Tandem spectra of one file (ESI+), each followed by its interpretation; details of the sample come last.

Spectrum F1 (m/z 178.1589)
58.0654 (3, C3H8N+), 91.0539 (3, C7H7+ (loss of C5H13N)), 95.0849 (6, C7H11+ (loss of C5H9N)), 102.9478 (2), 107.0852 (6, C8H11+ (loss of C4H9N)), 119.0488 (13), 121.1005 (8, C9H13+ (loss of C3H7N)), 134.0963 (14, C9H12N+ (loss of C3H8)), 155.9738 (13), 178.1584 (100, C12H20N+ (precursor))
Call: Ion formula C12H20N+; adduct and structure open. (p = 0.92). Observed at 460 s.

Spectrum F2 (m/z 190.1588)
95.0854 (4, C7H11+ (loss of C6H9N)), 107.0852 (3, C8H11+ (loss of C5H9N)), 119.0850 (3, C9H11+ (loss of C4H9N)), 121.1012 (4, C9H13+ (loss of C4H7N)), 135.1165 (3, C10H15+ (loss of C3H5N)), 148.1119 (20, C10H14N+ (loss of C3H6)), 149.0232 (18), 149.0816 (3), 173.0811 (3), 190.1586 (100, C13H20N+ (precursor))
Call: Ion formula C13H20N+; adduct and structure open. (p = 0.97). Observed at 467 s.

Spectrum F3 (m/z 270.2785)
50.0674 (4), 54.0320 (4), 57.0702 (10, C4H9+), 71.0856 (11, C5H11+), 90.9032 (5), 125.1645 (5), 158.1542 (24, C9H20NO+), 240.8790 (6), 270.2781 (100, C17H36NO+ (precursor))
Call: Likely formula C17H35NO ([M+H]+, ion C17H36NO+). (p = 0.93). Observed at 470 s.
Chance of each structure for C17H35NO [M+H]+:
N,N-bis(2-ethylhexyl)formamide, CCCCC(CC)CN(C=O)CC(CC)CCCC: 0.28
N,N-dioctylformamide, CCCCCCCCN(C=O)CCCCCCCC: 0.06
N-octylnonanamide, CCCCCCCCNC(=O)CCCCCCCC: 0.04
other: 0.62

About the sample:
Organism: Rattus
Instrument: Q Exactive
Study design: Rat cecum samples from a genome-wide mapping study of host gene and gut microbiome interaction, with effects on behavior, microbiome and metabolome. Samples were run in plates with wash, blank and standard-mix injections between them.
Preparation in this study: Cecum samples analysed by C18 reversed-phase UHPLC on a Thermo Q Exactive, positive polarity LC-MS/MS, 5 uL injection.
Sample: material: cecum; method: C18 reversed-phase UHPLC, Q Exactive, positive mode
Study: SEED - Rat Cecum
